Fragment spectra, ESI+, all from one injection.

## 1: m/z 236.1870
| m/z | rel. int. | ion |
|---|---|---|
| 236.1871 | 601 | C12H22N5+ (precursor) |
| 219.1605 | 92 | C12H19N4+ |
| 179.0706 | 34 |  |
| 178.1422 | 110 |  |
| 177.1390 | 999 | C11H17N2+ |
| 164.1073 | 24 |  |
| 120.0812 | 22 |  |
| 86.0967 | 25 |  |
What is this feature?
The ion is C12H22N5+. Eluted at 2.4 min.

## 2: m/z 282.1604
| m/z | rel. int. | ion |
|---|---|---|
| 282.1602 | 999 | C17H20N3O+ (precursor) |
| 280.1446 | 19 |  |
| 251.1180 | 30 | C16H15N2O+ |
| 239.1180 | 25 | C15H15N2O+ |
| 226.1057 | 9 |  |
| 225.1023 | 72 | C14H13N2O+ |
| 212.0905 | 60 |  |
| 211.0869 | 429 | C13H11N2O+ |
| 73.0844 | 21 |  |
| 72.0811 | 462 | C4H10N+ |
| 70.0655 | 16 |  |
What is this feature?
C17H19N3O, seen as [M+H]+. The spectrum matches 8-Hydroxy Mirtazapine, C1CN(C)CC2c3ccccc3Cc3cc(O)cnc3N12 (MSI level 2). Eluted at 2.4 min.

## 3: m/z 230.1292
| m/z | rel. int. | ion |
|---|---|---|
| 230.1290 | 999 | C13H16N3O+ (precursor) |
| 214.1072 | 31 |  |
| 214.0862 | 19 |  |
| 213.1027 | 47 | C13H13N2O+ |
| 186.1131 | 63 |  |
| 168.1023 | 44 |  |
| 158.0966 | 22 | C11H12N+ |
| 133.1015 | 28 | C10H13+ |
| 132.1022 | 34 |  |
| 116.0709 | 14 |  |
| 112.0871 | 35 | C5H10N3+ |
| 101.0235 | 43 |  |
| 100.0394 | 29 |  |
| 86.0966 | 232 | C5H12N+ |
| 85.0651 | 15 | C5H9O+ |
| 72.0811 | 103 | C4H10N+ |
| 70.0655 | 131 | C4H8N+ |
| 69.0703 | 21 | C5H9+ |
Which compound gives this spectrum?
Likely formula C13H15N3O ([M+H]+, ion C13H16N3O+). Eluted at 2.4 min.

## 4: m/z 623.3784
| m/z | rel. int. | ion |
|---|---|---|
| 469.4353 | 66 |  |
| 398.2110 | 175 |  |
| 397.2084 | 999 | C18H29N4O6+ |
| 369.8085 | 59 |  |
| 359.4333 | 58 |  |
| 347.1221 | 67 |  |
| 300.1557 | 626 | C13H22N3O5+ |
| 203.1032 | 509 | C8H15N2O4+ |
| 199.1806 | 105 | C11H23N2O+ |
| 195.1135 | 167 | C10H15N2O2+ |
| 167.1183 | 122 | C9H15N2O+ |
| 129.1026 | 87 | C6H13N2O+ |
| 126.0554 | 440 | C6H8NO2+ |
| 98.0602 | 230 | C5H8NO+ |
| 86.0966 | 231 | C5H12N+ |
| 84.0810 | 104 | C5H10N+ |
| 84.0446 | 59 | C4H6NO+ |
| 70.0655 | 751 | C4H8N+ |
What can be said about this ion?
Likely formula C30H50N6O8 ([M+H]+, ion C30H51N6O8+). Eluted at 2.4 min.

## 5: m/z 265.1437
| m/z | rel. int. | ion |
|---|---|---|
| 265.1435 | 859 | C15H21O4+ (precursor) |
| 247.1329 | 674 | C15H19O3+ |
| 229.1224 | 401 | C15H17O2+ |
| 203.1072 | 711 | C13H15O2+ |
| 201.1279 | 506 | C14H17O+ |
| 187.1122 | 626 | C13H15O+ |
| 175.1121 | 554 | C12H15O+ |
| 175.0757 | 999 | C11H11O2+ |
| 165.0912 | 513 | C10H13O2+ |
| 161.0962 | 605 | C11H13O+ |
| 159.1169 | 509 | C12H15+ |
| 159.0806 | 469 | C11H11O+ |
| 147.0807 | 425 | C10H11O+ |
| 135.0807 | 934 | C9H11O+ |
| 121.0650 | 376 | C8H9O+ |
| 119.0858 | 578 | C9H11+ |
| 105.0700 | 380 | C8H9+ |
| 95.0492 | 416 | C6H7O+ |
Identity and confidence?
The ion is C15H21O4+. Eluted at 2.4 min.

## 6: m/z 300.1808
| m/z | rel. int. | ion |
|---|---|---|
| 266.1469 | 178 |  |
| 265.1436 | 999 | C15H21O4+ |
| 247.1330 | 402 | C15H19O3+ |
| 229.1225 | 136 | C15H17O2+ |
| 217.1225 | 116 | C14H17O2+ |
| 211.1120 | 97 | C15H15O+ |
| 203.1072 | 207 | C13H15O2+ |
| 201.1279 | 140 | C14H17O+ |
| 199.1123 | 99 | C14H15O+ |
| 187.1122 | 122 | C13H15O+ |
| 175.1122 | 104 | C12H15O+ |
| 175.0757 | 197 |  |
| 165.0913 | 93 | C10H13O2+ |
| 161.0962 | 125 | C11H13O+ |
| 159.0917 | 181 |  |
| 159.0809 | 94 | C11H11O+ |
| 135.0808 | 186 | C9H11O+ |
| 119.0858 | 106 | C9H11+ |
What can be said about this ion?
Likely formula C15H22O5 ([M+NH4]+, ion C15H26NO5+). Eluted at 2.4 min.

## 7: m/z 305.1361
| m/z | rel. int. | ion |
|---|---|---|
| 305.1360 | 999 | C13H17N6O3+ (precursor) |
| 287.1255 | 145 | C13H15N6O2+ |
| 247.1439 | 33 |  |
| 221.0806 | 28 |  |
| 206.0428 | 33 |  |
| 188.0710 | 28 |  |
| 159.0916 | 31 | C10H11N2+ |
| 156.0771 | 28 | C6H10N3O2+ |
| 147.0443 | 75 | C9H7O2+ |
| 144.1024 | 32 | C7H14NO2+ |
| 140.0430 | 40 |  |
| 139.0394 | 463 | C7H7O3+ |
| 137.0601 | 223 | C8H9O2+ |
| 110.0716 | 43 | C5H8N3+ |
| 86.0966 | 130 | C5H12N+ |
| 84.0809 | 88 | C5H10N+ |
| 72.0810 | 79 | C4H10N+ |
| 70.0655 | 82 | C4H8N+ |
What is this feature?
Ion C13H17N6O3+; neutral C13H16N6O3, RDBE 9; structure open. Eluted at 2.4 min.

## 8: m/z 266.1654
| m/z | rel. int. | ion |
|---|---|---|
| 266.1653 | 999 | C17H20N3+ (precursor) |
| 264.1497 | 16 |  |
| 235.1230 | 17 | C16H15N2+ |
| 223.1232 | 21 | C15H15N2+ |
| 210.1112 | 14 |  |
| 209.1077 | 96 | C14H13N2+ |
| 196.0957 | 78 |  |
| 195.0922 | 620 | C13H11N2+ |
| 73.0844 | 28 |  |
| 72.0811 | 668 | C4H10N+ |
What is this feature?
C17H19N3, seen as [M+H]+. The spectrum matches Mirtazapine, CN1CCN2c3ncccc3Cc3ccccc3C2C1 (MSI level 2). Class: Organoheterocyclic compounds / Piperazinoazepines. Eluted at 2.4 min.

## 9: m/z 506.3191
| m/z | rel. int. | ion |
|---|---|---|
| 279.1345 | 47 |  |
| 263.1392 | 35 |  |
| 239.1497 | 40 |  |
| 195.1234 | 44 | C8H19O5+ |
| 189.1127 | 41 | C9H17O4+ |
| 177.1127 | 89 | C8H17O4+ |
| 145.0863 | 153 | C7H13O3+ |
| 134.0899 | 31 |  |
| 133.0863 | 729 | C6H13O3+ |
| 120.0812 | 31 |  |
| 101.0599 | 138 | C5H9O2+ |
| 90.0632 | 39 |  |
| 89.0598 | 999 | C4H9O2+ |
| 87.0442 | 67 | C4H7O2+ |
| 86.0966 | 60 |  |
| 84.0810 | 42 |  |
| 70.0655 | 209 |  |
| 57.0340 | 65 | C3H5O+ |
Identity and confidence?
The ion is C21H48NO12+. Eluted at 2.5 min.

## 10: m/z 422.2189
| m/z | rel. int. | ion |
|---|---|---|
| 331.1538 | 287 | C19H23O5+ |
| 324.1903 | 275 |  |
| 311.1278 | 231 | C19H19O4+ |
| 287.1275 | 199 | C17H19O4+ |
| 225.1124 | 240 | C12H17O4+ |
| 207.1021 | 999 | C12H15O3+ |
| 189.0914 | 702 | C12H13O2+ |
| 181.0865 | 350 | C10H13O3+ |
| 179.0706 | 217 | C10H11O3+ |
| 163.0755 | 956 | C10H11O2+ |
| 161.0963 | 187 | C11H13O+ |
| 161.0599 | 644 | C10H9O2+ |
| 151.0756 | 453 | C9H11O2+ |
| 147.0444 | 218 | C9H7O2+ |
| 137.0602 | 820 | C8H9O2+ |
| 120.0810 | 180 |  |
| 86.0965 | 199 |  |
| 70.0655 | 344 |  |
Annotation?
The ion is C22H32NO7+. Eluted at 2.5 min.

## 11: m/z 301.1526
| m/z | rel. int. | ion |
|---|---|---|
| 301.1526 | 999 | C15H22N2NaO3+ (precursor) |
| 285.1237 | 32 |  |
| 189.1238 | 47 | C8H17N2O3+ |
| 189.0720 | 41 |  |
| 188.0686 | 407 | C9H11NNaO2+ |
| 181.0974 | 51 | C9H13N2O2+ |
| 180.1024 | 71 | C10H14NO2+ |
| 171.1130 | 80 | C8H15N2O2+ |
| 159.0917 | 32 | C10H11N2+ |
| 154.0841 | 57 | C6H13NNaO2+ |
| 143.1183 | 254 | C7H15N2O+ |
| 142.1228 | 44 | C8H16NO+ |
| 137.0603 | 35 | C8H9O2+ |
| 132.1024 | 90 | C6H14NO2+ |
| 116.0709 | 40 | C5H10NO2+ |
| 89.0598 | 57 |  |
| 86.0966 | 357 | C5H12N+ |
| 70.0655 | 68 | C4H8N+ |
Which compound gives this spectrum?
Likely formula C15H22N2O3 ([M+Na]+, ion C15H22N2NaO3+). Eluted at 2.6 min.

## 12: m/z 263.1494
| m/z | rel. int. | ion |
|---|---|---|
| 227.1279 | 456 | C12H19O4+ |
| 209.1176 | 405 | C12H17O3+ |
| 191.1071 | 414 | C12H15O2+ |
| 182.1261 | 133 |  |
| 181.1227 | 941 | C11H17O2+ |
| 169.0862 | 145 | C9H13O3+ |
| 167.1068 | 168 | C10H15O2+ |
| 164.1154 | 98 |  |
| 163.1119 | 999 | C11H15O+ |
| 153.0913 | 213 | C9H13O2+ |
| 145.1016 | 203 | C11H13+ |
| 135.1172 | 192 | C10H15+ |
| 121.1015 | 664 | C9H13+ |
| 119.0859 | 121 | C9H11+ |
| 107.0857 | 429 | C8H11+ |
| 105.0701 | 120 | C8H9+ |
| 93.0700 | 224 | C7H9+ |
| 81.0701 | 170 | C6H9+ |
What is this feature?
Likely formula C12H22O6 ([M+H]+, ion C12H23O6+). Eluted at 2.6 min.

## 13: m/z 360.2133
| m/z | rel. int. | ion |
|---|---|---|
| 229.1184 | 170 | C10H17N2O4+ |
| 217.1341 | 69 | C13H17N2O+ |
| 215.1390 | 131 | C10H19N2O3+ |
| 213.1236 | 78 | C10H17N2O3+ |
| 203.1217 | 133 |  |
| 202.1276 | 81 |  |
| 201.1239 | 734 | C9H17N2O3+ |
| 183.1134 | 103 | C9H15N2O2+ |
| 164.0424 | 121 |  |
| 163.0391 | 999 | C9H7O3+ |
| 145.0285 | 71 | C9H5O2+ |
| 141.1027 | 77 | C7H13N2O+ |
| 132.1023 | 128 | C6H14NO2+ |
| 120.0811 | 200 | C8H10N+ |
| 116.0709 | 80 | C5H10NO2+ |
| 86.0966 | 734 | C5H12N+ |
| 72.0811 | 104 | C4H10N+ |
| 70.0655 | 365 | C4H8N+ |
Which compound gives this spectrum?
Likely formula C16H29N3O6 ([M+H]+, ion C16H30N3O6+). Eluted at 2.6 min.

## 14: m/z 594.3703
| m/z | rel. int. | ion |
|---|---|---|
| 239.1489 | 23 |  |
| 215.1279 | 22 |  |
| 195.1236 | 25 |  |
| 189.1125 | 33 |  |
| 177.1126 | 135 | C8H17O4+ |
| 145.0863 | 112 | C7H13O3+ |
| 134.0896 | 47 |  |
| 133.0863 | 779 | C6H13O3+ |
| 131.0707 | 35 |  |
| 101.0599 | 110 | C5H9O2+ |
| 99.0442 | 22 |  |
| 90.0632 | 33 |  |
| 89.0598 | 999 | C4H9O2+ |
| 87.0442 | 134 | C4H7O2+ |
| 59.0497 | 21 |  |
| 57.0340 | 39 |  |
What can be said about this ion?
Likely formula C25H52O14 ([M+NH4]+, ion C25H56NO14+). Likely class: Glycerolipids. Eluted at 2.6 min.
Candidates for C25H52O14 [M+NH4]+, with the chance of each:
OCCOCCOCCOCCOCCOCCOCC(O)COCCOCCOCCOCCOCCO (in silico), p=0.07
OCCOCCOCCOCCOCCOCCOCCOCCOCCOCCOCCOCC(O)CO (in silico), p=0.05
COC(O)COCCOCCOCCOCCOCCOCCOCCOCCOCCOCCOCCO, p=0.04
OCCOCCOCCOCCOCCOCCOCCOCC(O)COCCOCCOCCOCCO (in silico), p=0.03
something else, p=0.81

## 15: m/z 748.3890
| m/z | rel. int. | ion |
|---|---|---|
| 706.6382 | 24 |  |
| 601.0334 | 29 |  |
| 527.3569 | 24 |  |
| 276.1707 | 149 | C15H22N3O2+ |
| 245.1130 | 58 | C10H17N2O5+ |
| 245.0769 | 158 | C9H13N2O6+ |
| 229.1550 | 110 | C11H21N2O3+ |
| 217.0819 | 106 | C8H13N2O5+ |
| 201.1244 | 44 | C9H17N2O3+ |
| 183.1135 | 23 |  |
| 181.0609 | 37 |  |
| 130.1060 | 72 |  |
| 129.1025 | 999 | C6H13N2O+ |
| 120.0811 | 235 | C8H10N+ |
| 102.0551 | 34 |  |
| 84.0809 | 275 | C5H10N+ |
| 84.0445 | 31 |  |
| 70.0655 | 166 | C4H8N+ |
Identity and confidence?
The ion is C35H54N7O11+. Likely class: Polypeptides. Eluted at 2.6 min.

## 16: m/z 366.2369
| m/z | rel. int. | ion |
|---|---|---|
| 366.2365 | 999 | C17H33N3NaO4+ (precursor) |
| 267.1681 | 326 | C12H24N2NaO3+ |
| 253.1523 | 256 | C11H22N2NaO3+ |
| 236.0378 | 54 |  |
| 207.1131 | 72 |  |
| 201.1239 | 84 | C9H17N2O3+ |
| 182.0819 | 170 | C9H12NO3+ |
| 174.1322 | 80 |  |
| 173.1288 | 469 | C8H17N2O2+ |
| 164.0704 | 123 | C9H10NO2+ |
| 154.0842 | 81 | C6H13NNaO2+ |
| 140.0687 | 70 | C5H11NNaO2+ |
| 120.0810 | 161 | C8H10N+ |
| 86.0966 | 212 | C5H12N+ |
| 84.0810 | 48 | C5H10N+ |
| 72.0811 | 78 | C4H10N+ |
| 70.0655 | 116 | C4H8N+ |
| 60.0449 | 62 | C2H6NO+ |
Annotation?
Likely formula C17H33N3O4 ([M+Na]+, ion C17H33N3NaO4+). Eluted at 2.7 min.

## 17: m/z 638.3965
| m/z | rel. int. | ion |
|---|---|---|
| 239.1488 | 22 |  |
| 215.1280 | 23 |  |
| 189.1125 | 22 |  |
| 177.1125 | 154 | C8H17O4+ |
| 145.0862 | 81 | C7H13O3+ |
| 134.0897 | 43 |  |
| 133.0863 | 741 | C6H13O3+ |
| 131.0707 | 27 |  |
| 101.0599 | 102 | C5H9O2+ |
| 99.0442 | 30 |  |
| 90.0631 | 44 |  |
| 89.0598 | 999 | C4H9O2+ |
| 87.0442 | 125 | C4H7O2+ |
| 57.0340 | 29 |  |
What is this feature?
Likely formula C27H56O15 ([M+NH4]+, ion C27H60NO15+). Eluted at 2.7 min.
Candidates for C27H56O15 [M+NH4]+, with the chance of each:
OCCOCCOCCOCCOCCOCCOCCOCCOCCOCCOCCOCOCCOCCO, p=0.11
OCCOCCOCCOCCOCCOCCOCC(O)COCCOCCOCCOCCOCCOCCO (in silico), p=0.10
something else, p=0.79

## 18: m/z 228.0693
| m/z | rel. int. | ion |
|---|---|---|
| 228.0691 | 89 | C10H14NO3S+ (precursor) |
| 209.1652 | 127 |  |
| 183.0670 | 67 |  |
| 182.0638 | 468 | C9H12NOS+ |
| 167.0705 | 106 | C9H11O3+ |
| 151.1118 | 66 |  |
| 147.1172 | 67 |  |
| 145.0321 | 999 | C6H9O2S+ |
| 133.1016 | 81 | C10H13+ |
| 106.0735 | 71 |  |
| 105.0701 | 219 | C8H9+ |
| 100.1122 | 601 |  |
| 99.0264 | 118 | C5H7S+ |
| 95.0856 | 77 | C7H11+ |
| 86.0966 | 83 |  |
| 73.0110 | 272 | C3H5S+ |
| 70.0654 | 159 | C4H8N+ |
| 55.0184 | 154 | C3H3O+ |
Best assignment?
Best ion formula, uncertain: C10H14NO3S+. Eluted at 2.7 min.
Candidates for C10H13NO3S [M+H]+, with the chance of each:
C=CCSCC(NC(=O)C#CC)C(=O)O (in silico), p=0.11
something else, p=0.89

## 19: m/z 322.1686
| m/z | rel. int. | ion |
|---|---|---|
| 322.1686 | 249 | C14H28NO5S+ (precursor) |
| 305.1422 | 192 | C14H25O5S+ |
| 215.1103 | 546 | C11H19O2S+ |
| 197.1003 | 186 | C11H17OS+ |
| 183.1385 | 512 | C11H19O2+ |
| 182.0818 | 365 |  |
| 165.1277 | 763 | C11H17O+ |
| 164.0706 | 456 | C9H10NO2+ |
| 148.1210 | 199 |  |
| 147.1172 | 999 | C11H15+ |
| 121.1017 | 190 | C9H13+ |
| 119.0860 | 253 | C9H11+ |
| 105.0703 | 232 | C8H9+ |
| 87.0265 | 310 | C4H7S+ |
| 86.0967 | 186 | C5H12N+ |
| 85.0650 | 277 | C5H9O+ |
| 81.0701 | 295 | C6H9+ |
| 70.0656 | 225 | C4H8N+ |
Identity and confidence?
Likely formula C14H27NO5S ([M+H]+, ion C14H28NO5S+). Likely class: Carboxylic acids and derivatives. Eluted at 2.7 min.

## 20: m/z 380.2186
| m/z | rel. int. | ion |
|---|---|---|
| 249.1239 | 48 | C13H17N2O3+ |
| 221.1287 | 98 | C12H17N2O2+ |
| 216.1423 | 52 |  |
| 215.1395 | 275 | C10H19N2O3+ |
| 188.1478 | 129 |  |
| 187.1446 | 999 | C9H19N2O2+ |
| 182.0816 | 63 | C9H12NO3+ |
| 166.0866 | 96 | C9H12NO2+ |
| 165.0912 | 51 | C10H13O2+ |
| 147.0444 | 124 | C9H7O2+ |
| 143.1182 | 93 | C7H15N2O+ |
| 142.1230 | 55 | C8H16NO+ |
| 120.0811 | 192 | C8H10N+ |
| 101.0711 | 170 | C4H9N2O+ |
| 86.0966 | 281 | C5H12N+ |
| 84.0809 | 48 | C5H10N+ |
| 74.0603 | 77 | C3H8NO+ |
| 70.0655 | 95 | C4H8N+ |
Which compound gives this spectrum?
Likely formula C19H29N3O5 ([M+H]+, ion C19H30N3O5+). Likely class: Polypeptides. Eluted at 2.8 min.
Candidates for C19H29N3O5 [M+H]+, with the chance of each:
Thr-Ile-Phe, CCC(C)C(NC(=O)C(N)C(C)O)C(=O)NC(Cc1ccccc1)C(=O)O, p=0.44
Thr-Leu-Phe, CC(C)CC(NC(=O)C(N)C(C)O)C(=O)NC(Cc1ccccc1)C(=O)O, p=0.07
something else, p=0.49

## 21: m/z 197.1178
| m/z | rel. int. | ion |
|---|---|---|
| 197.1179 | 999 | C11H17O3+ (precursor) |
| 180.1104 | 95 |  |
| 179.1070 | 912 | C11H15O2+ |
| 161.0964 | 247 | C11H13O+ |
| 158.0030 | 193 |  |
| 153.1389 | 148 |  |
| 152.1073 | 443 |  |
| 135.1172 | 599 | C10H15+ |
| 133.1016 | 387 | C10H13+ |
| 125.0030 | 147 |  |
| 107.0857 | 379 | C8H11+ |
| 106.9920 | 197 |  |
| 105.0701 | 67 | C8H9+ |
| 96.0444 | 74 |  |
| 95.0857 | 77 | C7H11+ |
| 93.0700 | 136 | C7H9+ |
| 81.0702 | 68 | C6H9+ |
| 74.0968 | 76 |  |
What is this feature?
The ion is C11H17O3+. Eluted at 2.8 min.
Candidates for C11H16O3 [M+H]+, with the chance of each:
Loliolide, CC1(C)CC(O)CC2(C)OC(=O)C=C12, p=0.18
something else, p=0.82

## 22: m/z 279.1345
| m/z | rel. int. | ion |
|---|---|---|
| 279.1346 | 69 | C14H19N2O4+ (precursor) |
| 234.1331 | 104 |  |
| 233.1285 | 571 | C13H17N2O2+ |
| 205.1339 | 592 | C12H17N2O+ |
| 186.1497 | 59 |  |
| 177.0664 | 70 | C9H9N2O2+ |
| 165.0664 | 99 | C8H9N2O2+ |
| 149.0711 | 121 | C8H9N2O+ |
| 149.0239 | 111 | C8H5O3+ |
| 148.0397 | 264 | C8H6NO2+ |
| 133.1015 | 999 | C10H13+ |
| 120.0810 | 342 | C8H10N+ |
| 120.0448 | 59 | C7H6NO+ |
| 108.0447 | 102 | C6H6NO+ |
| 105.0702 | 62 | C8H9+ |
| 91.0544 | 98 | C7H7+ |
| 86.0967 | 97 | C5H12N+ |
| 69.0704 | 94 | C5H9+ |
Which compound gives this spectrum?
Best ion formula, uncertain: C14H19N2O4+. Eluted at 2.8 min.

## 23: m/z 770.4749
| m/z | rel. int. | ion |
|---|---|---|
| 221.1384 | 27 |  |
| 177.1126 | 125 | C8H17O4+ |
| 145.0862 | 59 | C7H13O3+ |
| 134.0896 | 42 |  |
| 133.0863 | 618 | C6H13O3+ |
| 131.0707 | 34 |  |
| 127.0757 | 22 |  |
| 101.0599 | 115 | C5H9O2+ |
| 99.0441 | 27 |  |
| 90.0632 | 34 |  |
| 89.0598 | 999 | C4H9O2+ |
| 87.0442 | 144 | C4H7O2+ |
| 83.0493 | 26 |  |
| 57.0340 | 20 |  |
What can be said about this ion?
Likely formula C33H68O18 ([M+NH4]+, ion C33H72NO18+). Eluted at 2.8 min.
Candidates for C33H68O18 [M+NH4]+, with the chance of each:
OCCOCCOCCOCCOCCOCC(COCCOCCOCCOCCOCCO)OCCOCCOCCOCCOCCO, p=0.13
something else, p=0.87

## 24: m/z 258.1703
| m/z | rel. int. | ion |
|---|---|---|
| 258.1704 | 193 | C13H24NO4+ (precursor) |
| 241.1436 | 30 |  |
| 240.1597 | 150 | C13H22NO3+ |
| 212.1649 | 34 | C12H22NO2+ |
| 146.1179 | 166 |  |
| 133.1017 | 27 |  |
| 125.0965 | 50 | C8H13O+ |
| 117.0738 | 40 |  |
| 116.0709 | 999 | C5H10NO2+ |
| 107.0856 | 32 | C8H11+ |
| 97.1013 | 59 | C7H13+ |
| 95.0858 | 25 | C7H11+ |
| 91.8904 | 47 |  |
| 86.0965 | 417 |  |
| 83.0857 | 34 | C6H11+ |
| 72.0811 | 30 |  |
| 70.0655 | 335 | C4H8N+ |
| 55.0547 | 31 | C4H7+ |
Identity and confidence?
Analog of 3-hydroxylauroyl proline (CCCCCCCCCC(O)CC(=O)N1CCCC1C(=O)O); mass difference -56.0626, -C4H8. 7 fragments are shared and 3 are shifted. That gives C13H23NO4 ([M+H]+). The link is tentative. Eluted at 2.9 min.

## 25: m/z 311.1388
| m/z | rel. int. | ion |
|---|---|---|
| 294.1339 | 85 |  |
| 294.1128 | 171 | C18H16NO3+ |
| 276.1233 | 36 |  |
| 248.9008 | 29 |  |
| 234.1129 | 49 | C13H16NO3+ |
| 189.0746 | 125 |  |
| 188.0712 | 999 | C11H10NO2+ |
| 166.0865 | 139 | C9H12NO2+ |
| 164.0709 | 65 | C9H10NO2+ |
| 163.0394 | 37 |  |
| 154.0865 | 164 | C8H12NO2+ |
| 146.0605 | 229 | C9H8NO+ |
| 144.0814 | 37 |  |
| 138.0919 | 75 | C8H12NO+ |
| 126.0919 | 33 |  |
| 124.0761 | 429 | C7H10NO+ |
| 108.0528 | 60 |  |
| 107.0494 | 747 | C7H7O+ |
Identity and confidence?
Likely formula C18H18N2O3 ([M+H]+, ion C18H19N2O3+). Eluted at 3.0 min.

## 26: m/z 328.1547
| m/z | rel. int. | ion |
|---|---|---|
| 328.1546 | 299 | C19H22NO4+ (precursor) |
| 283.1525 | 22 |  |
| 282.1490 | 94 | C18H20NO2+ |
| 208.0608 | 86 | C10H10NO4+ |
| 164.0707 | 29 |  |
| 162.0551 | 153 | C9H8NO2+ |
| 147.0443 | 23 |  |
| 134.1048 | 109 |  |
| 133.1015 | 999 | C10H13+ |
| 105.0701 | 57 | C8H9+ |
Identity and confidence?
Likely formula C19H21NO4 ([M+H]+, ion C19H22NO4+). Eluted at 3.0 min.

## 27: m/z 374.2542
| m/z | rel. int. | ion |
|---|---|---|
| 374.2542 | 999 | C19H36NO6+ (precursor) |
| 297.1697 | 137 | C16H25O5+ |
| 273.1601 | 200 |  |
| 226.0695 | 155 |  |
| 225.0657 | 375 |  |
| 210.1282 | 144 |  |
| 171.1382 | 173 | C10H19O2+ |
| 153.1276 | 219 | C10H17O+ |
| 135.1173 | 445 | C10H15+ |
| 109.1014 | 130 | C8H13+ |
| 97.0650 | 100 | C6H9O+ |
| 95.0857 | 139 | C7H11+ |
| 93.0700 | 198 | C7H9+ |
| 91.8893 | 92 |  |
| 86.0966 | 98 | C5H12N+ |
| 85.0287 | 223 | C4H5O2+ |
| 81.0701 | 106 | C6H9+ |
| 60.0813 | 166 | C3H10N+ |
Which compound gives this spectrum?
[M+H]+ of CAR 12:1;O2, C19H35NO6 (rule-based lipid annotation). Eluted at 3.1 min.

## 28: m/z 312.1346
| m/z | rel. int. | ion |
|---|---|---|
| 312.1343 | 167 | C17H18N3O3+ (precursor) |
| 285.1433 | 32 |  |
| 284.1395 | 235 | C16H18N3O2+ |
| 267.1328 | 193 |  |
| 266.1292 | 999 | C16H16N3O+ |
| 256.1455 | 95 | C15H18N3O+ |
| 248.9010 | 33 |  |
| 232.1341 | 48 |  |
| 226.1063 | 33 |  |
| 225.1026 | 230 | C14H13N2O+ |
| 177.0556 | 34 |  |
| 169.0241 | 27 |  |
| 147.0447 | 34 |  |
| 120.0812 | 42 | C8H10N+ |
| 111.0810 | 24 |  |
| 95.0859 | 29 |  |
| 85.0288 | 27 |  |
| 57.0704 | 24 |  |
Which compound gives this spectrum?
Likely formula C17H17N3O3 ([M+H]+, ion C17H18N3O3+). Eluted at 3.2 min.

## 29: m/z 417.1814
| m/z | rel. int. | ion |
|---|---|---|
| 400.1554 | 106 | C25H22NO4+ |
| 311.1391 | 92 | C18H19N2O3+ |
| 295.1167 | 147 |  |
| 294.1369 | 49 |  |
| 294.1126 | 819 | C18H16NO3+ |
| 287.0551 | 67 |  |
| 234.0915 | 92 | C16H12NO+ |
| 205.0976 | 61 | C11H13N2O2+ |
| 201.1129 | 103 | C10H17O4+ |
| 189.0746 | 64 |  |
| 188.0711 | 768 | C11H10NO2+ |
| 146.0607 | 48 | C9H8NO+ |
| 130.0656 | 482 | C9H8N+ |
| 129.0549 | 90 | C6H9O3+ |
| 111.0443 | 81 | C6H7O2+ |
| 108.0527 | 48 |  |
| 107.0493 | 999 | C7H7O+ |
| 101.0599 | 44 | C5H9O2+ |
Which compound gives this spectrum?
Likely formula C25H24N2O4 ([M+H]+, ion C25H25N2O4+). Eluted at 3.2 min.

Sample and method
Organism or sample type: Homo sapiens
MS platform: Q Exactive
Preparation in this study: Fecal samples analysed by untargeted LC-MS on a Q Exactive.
Clinical group: inflammatory bowel disease
Material: feces
Project: IBD Stool Samples Metabolomics
Accession: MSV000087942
